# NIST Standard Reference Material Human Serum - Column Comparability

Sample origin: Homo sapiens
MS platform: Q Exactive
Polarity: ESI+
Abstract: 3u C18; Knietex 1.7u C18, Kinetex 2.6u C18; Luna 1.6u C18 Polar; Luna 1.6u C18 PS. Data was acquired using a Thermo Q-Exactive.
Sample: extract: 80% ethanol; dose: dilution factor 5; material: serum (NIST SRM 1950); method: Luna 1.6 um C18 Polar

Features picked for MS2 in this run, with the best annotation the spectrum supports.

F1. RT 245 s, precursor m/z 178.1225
58.065 (21%) = C3H8N+
88.021 (12%)
91.054 (19%) = C7H7+ loss of C4H9NO
119.049 (56%) = C8H7O+ loss of C3H9N
128.951 (11%)
131.974 (11%)
146.961 (3%)
149.985 (4%)
155.975 (18%)
178.122 (100%) = C11H16NO+ (precursor)
Interpretation: The ion is C11H16NO+. Estimated probability 1.00.
Structure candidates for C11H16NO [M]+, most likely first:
(2-formylphenyl)methyl-trimethylazanium, C[N+](C)(C)Cc1ccccc1C=O 0.20
trimethyl(phenacyl)azanium, C[N+](C)(C)CC(=O)c1ccccc1 0.17
(3-formylphenyl)methyl-trimethylazanium, C[N+](C)(C)Cc1cccc(C=O)c1 0.11
(4-formylphenyl)methyl-trimethylazanium, C[N+](C)(C)Cc1ccc(C=O)cc1 0.07
something else 0.45

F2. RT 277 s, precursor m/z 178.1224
58.066 (18%) = C3H8N+
88.022 (13%)
91.054 (15%) = C7H7+ loss of C4H9NO
103.039 (3%)
119.049 (42%) = C8H7O+ loss of C3H9N
131.974 (3%)
146.961 (4%)
149.985 (3%)
155.974 (17%)
178.122 (100%) = C11H16NO+ (precursor)
Interpretation: The ion is C11H16NO+. Estimated probability 1.00.
Structure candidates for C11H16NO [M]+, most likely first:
trimethyl(phenacyl)azanium, C[N+](C)(C)CC(=O)c1ccccc1 0.23
(3-formylphenyl)methyl-trimethylazanium, C[N+](C)(C)Cc1cccc(C=O)c1 0.18
(2-formylphenyl)methyl-trimethylazanium, C[N+](C)(C)Cc1ccccc1C=O 0.17
(4-formylphenyl)methyl-trimethylazanium, C[N+](C)(C)Cc1ccc(C=O)cc1 0.04
something else 0.38

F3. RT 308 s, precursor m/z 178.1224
58.066 (18%) = C3H8N+
88.021 (14%)
91.054 (9%) = C7H7+ loss of C4H9NO
96.938 (3%)
119.049 (43%) = C8H7O+ loss of C3H9N
128.950 (11%)
132.959 (5%)
146.961 (11%)
155.975 (27%)
178.123 (100%) = C11H16NO+ (precursor)
Interpretation: The ion is C11H16NO+. Estimated probability 1.00.
Structure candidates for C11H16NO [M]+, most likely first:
trimethyl(phenacyl)azanium, C[N+](C)(C)CC(=O)c1ccccc1 0.23
(3-formylphenyl)methyl-trimethylazanium, C[N+](C)(C)Cc1cccc(C=O)c1 0.18
(2-formylphenyl)methyl-trimethylazanium, C[N+](C)(C)Cc1ccccc1C=O 0.17
(4-formylphenyl)methyl-trimethylazanium, C[N+](C)(C)Cc1ccc(C=O)cc1 0.04
something else 0.38

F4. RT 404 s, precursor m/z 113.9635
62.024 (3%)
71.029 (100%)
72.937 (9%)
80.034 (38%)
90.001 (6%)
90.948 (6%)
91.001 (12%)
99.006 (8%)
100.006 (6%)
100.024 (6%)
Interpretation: No confident match or formula.

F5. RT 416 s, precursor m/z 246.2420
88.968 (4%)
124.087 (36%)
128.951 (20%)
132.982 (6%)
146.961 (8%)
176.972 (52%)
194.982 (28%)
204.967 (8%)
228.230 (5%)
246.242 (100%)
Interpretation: No annotation.

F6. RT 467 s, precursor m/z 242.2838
57.070 (28%) = C4H9+
71.086 (21%) = C5H11+
85.101 (13%) = C6H13+
113.964 (4%)
131.975 (3%)
141.959 (3%)
159.969 (13%)
165.061 (3%)
223.751 (3%)
242.284 (100%) = C16H36N+ (precursor)
Interpretation: The ion is C16H36N+. Estimated probability 1.00.

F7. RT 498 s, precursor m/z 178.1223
58.066 (26%) = C3H8N+
88.022 (14%)
91.054 (14%) = C7H7+ loss of C4H9NO
119.049 (57%) = C8H7O+ loss of C3H9N
128.951 (25%)
136.086 (8%)
146.961 (25%)
155.933 (5%)
155.975 (18%)
178.122 (100%) = C11H16NO+ (precursor)
Interpretation: The ion is C11H16NO+. Estimated probability 0.95.
Structure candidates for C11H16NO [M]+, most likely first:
(2-formylphenyl)methyl-trimethylazanium, C[N+](C)(C)Cc1ccccc1C=O 0.26
trimethyl(phenacyl)azanium, C[N+](C)(C)CC(=O)c1ccccc1 0.12
(3-formylphenyl)methyl-trimethylazanium, C[N+](C)(C)Cc1cccc(C=O)c1 0.10
(4-formylphenyl)methyl-trimethylazanium, C[N+](C)(C)Cc1ccc(C=O)cc1 0.07
something else 0.45

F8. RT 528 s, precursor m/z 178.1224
58.065 (22%) = C3H8N+
88.021 (10%)
91.054 (13%) = C7H7+ loss of C4H9NO
119.049 (41%) = C8H7O+ loss of C3H9N
128.950 (8%)
136.086 (8%)
146.961 (4%)
155.933 (12%)
155.974 (9%)
178.122 (100%) = C11H16NO+ (precursor)
Interpretation: The ion is C11H16NO+. Estimated probability 0.94.
Structure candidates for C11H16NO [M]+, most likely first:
(2-formylphenyl)methyl-trimethylazanium, C[N+](C)(C)Cc1ccccc1C=O 0.06
trimethyl(phenacyl)azanium, C[N+](C)(C)CC(=O)c1ccccc1 0.06
something else 0.88
